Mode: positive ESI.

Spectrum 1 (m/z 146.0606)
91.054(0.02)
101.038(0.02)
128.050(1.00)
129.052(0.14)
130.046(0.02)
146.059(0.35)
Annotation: Composition C9H8NO+; not identified further. Likely class: Isoquinolines and derivatives. Eluted at 183 s.

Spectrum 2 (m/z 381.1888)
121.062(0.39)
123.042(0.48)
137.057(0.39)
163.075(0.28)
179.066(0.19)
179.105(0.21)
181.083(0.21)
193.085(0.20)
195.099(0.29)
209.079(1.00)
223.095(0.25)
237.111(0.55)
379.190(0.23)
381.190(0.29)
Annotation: Peaks explained: 137.057 C6H10NaO2+, 121.062 C6H10NaO+. Likely formula C18H30O7 ([M+Na]+, ion C18H30NaO7+). Eluted at 717 s.

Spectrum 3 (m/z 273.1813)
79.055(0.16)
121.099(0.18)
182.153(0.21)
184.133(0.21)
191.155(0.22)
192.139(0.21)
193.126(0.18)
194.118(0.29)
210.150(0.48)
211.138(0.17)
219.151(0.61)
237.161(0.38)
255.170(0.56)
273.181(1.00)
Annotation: Likely formula C13H24N2O4 ([M+H]+, ion C13H25N2O4+). Eluted at 171 s.

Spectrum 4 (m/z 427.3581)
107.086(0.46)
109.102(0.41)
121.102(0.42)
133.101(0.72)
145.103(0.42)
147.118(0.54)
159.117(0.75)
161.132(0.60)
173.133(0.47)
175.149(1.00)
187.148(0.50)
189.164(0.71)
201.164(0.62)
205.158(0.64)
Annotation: Level 3: related to the [M+H]+ ion of Soyaspongenol C, CC1(C)C=CC2(C)CCC3(C)C(=CCC4C5(C)CCC(O)C(C)(CO)C5CCC43C)C2C1, with -CH2 (-14.0157 Da). 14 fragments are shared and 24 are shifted. Formula C29H46O2, [M+H]+. Suggests one CH2 fewer (demethylated form or lower homolog). Treat the relationship as a lead only. Eluted at 394 s.

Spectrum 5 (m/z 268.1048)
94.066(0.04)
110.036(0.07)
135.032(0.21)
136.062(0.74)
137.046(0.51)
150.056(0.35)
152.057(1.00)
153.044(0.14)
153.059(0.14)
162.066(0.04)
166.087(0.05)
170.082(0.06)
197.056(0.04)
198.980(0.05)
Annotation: Likely formula C10H13N5O4 ([M+H]+, ion C10H14N5O4+). Likely class: Purine nucleosides. Eluted at 25 s.
Chance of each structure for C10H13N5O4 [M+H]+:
2'-Deoxyguanosine, N=c1nc(O)c2ncn(C3CC(O)C(CO)O3)c2[nH]1, p=30%
Nc1nc(=O)c2ncn(C3OC(CO)CC3O)c2[nH]1, p=6%
something else, p=64%

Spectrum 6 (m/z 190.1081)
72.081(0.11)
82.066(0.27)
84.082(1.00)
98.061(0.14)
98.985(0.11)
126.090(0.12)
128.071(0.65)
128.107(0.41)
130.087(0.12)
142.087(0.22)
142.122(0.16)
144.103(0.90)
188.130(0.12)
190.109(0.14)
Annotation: Fragment formulas: 144.103 C7H14NO2+, 128.107 C7H14NO+, 128.071 C6H10NO2+, 84.082 C5H10N+. Composition C8H16NO4+; not identified further. Eluted at 16 s.

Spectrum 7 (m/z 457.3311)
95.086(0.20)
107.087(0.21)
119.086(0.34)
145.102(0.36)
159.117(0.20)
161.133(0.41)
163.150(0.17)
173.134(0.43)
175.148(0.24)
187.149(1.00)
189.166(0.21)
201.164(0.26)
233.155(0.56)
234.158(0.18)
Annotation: Likely formula C29H44O4 ([M+H]+, ion C29H45O4+). Eluted at 384 s.
Chance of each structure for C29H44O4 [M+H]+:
30-Norhederagenin, C=C1CCC2(C(=O)O)CCC3(C)C(=CCC4C5(C)CCC(O)C(C)(CO)C5CCC43C)C2C1, p=19%
CC1CCCC2(C(=O)O)CCC3(C)C(=CCC4C5(C)CC(O)C(=O)C(C)(C)C5CCC43C)C12, p=4%
something else, p=77%

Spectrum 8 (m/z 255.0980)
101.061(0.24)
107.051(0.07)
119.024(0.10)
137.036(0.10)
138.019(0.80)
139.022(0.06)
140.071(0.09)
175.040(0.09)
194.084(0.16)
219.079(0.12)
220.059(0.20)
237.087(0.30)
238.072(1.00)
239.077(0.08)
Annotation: Composition C11H15N2O5+; not identified further. Eluted at 161 s.

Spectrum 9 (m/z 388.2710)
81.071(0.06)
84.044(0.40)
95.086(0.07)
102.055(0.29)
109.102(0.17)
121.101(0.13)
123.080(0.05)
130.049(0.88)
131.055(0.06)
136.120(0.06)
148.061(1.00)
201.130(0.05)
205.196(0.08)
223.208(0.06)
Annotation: Likely formula C20H37NO6 ([M+H]+, ion C20H38NO6+). Likely class: Carboxylic acids and derivatives. Eluted at 299 s.

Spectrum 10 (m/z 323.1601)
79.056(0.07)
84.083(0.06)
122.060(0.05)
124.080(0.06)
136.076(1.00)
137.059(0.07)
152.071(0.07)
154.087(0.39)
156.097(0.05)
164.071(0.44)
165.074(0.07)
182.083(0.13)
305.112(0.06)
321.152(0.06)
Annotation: Peaks explained: 164.071 C9H10NO2+, 154.087 C8H12NO2+, 136.076 C8H10NO+. Composition C16H23N2O5+; not identified further. Eluted at 167 s.

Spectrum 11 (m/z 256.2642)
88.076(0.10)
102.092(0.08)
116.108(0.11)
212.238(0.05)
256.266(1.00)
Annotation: Assigned ions: 116.108 C6H14NO+, 102.092 C5H12NO+, 88.076 C4H10NO+. Likely formula C16H33NO ([M+H]+, ion C16H34NO+). Eluted at 461 s.
Chance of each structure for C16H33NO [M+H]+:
Palmitamide, CCCCCCCCCCCCCCCC(N)=O, p=13%
N,N-dimethyltetradecanamide, CCCCCCCCCCCCCC(=O)N(C)C, p=10%
N-methylpentadecanamide, CCCCCCCCCCCCCCC(=O)NC, p=5%
N-ethyltetradecanamide, CCCCCCCCCCCCCC(=O)NCC, p=3%
something else, p=69%

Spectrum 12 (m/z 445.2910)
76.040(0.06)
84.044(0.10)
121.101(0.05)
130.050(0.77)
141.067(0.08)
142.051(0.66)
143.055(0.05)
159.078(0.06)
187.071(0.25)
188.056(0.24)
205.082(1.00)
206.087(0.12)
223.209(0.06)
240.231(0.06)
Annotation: Fragments: 205.082 C7H13N2O5+, 187.071 C7H11N2O4+, 142.051 C6H8NO3+, 130.050 C5H8NO3+. Likely formula C22H40N2O7 ([M+H]+, ion C22H41N2O7+). Eluted at 286 s.

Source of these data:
Source: Rhinoceros unicornis
Instrument: maXis
Study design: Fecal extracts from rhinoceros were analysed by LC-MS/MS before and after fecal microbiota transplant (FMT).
Material: feces
Extract: methanol
Method: maXis C18 UHPLC positive
Dataset: SD Zoo - Rhino FMT - Maxis
Accession: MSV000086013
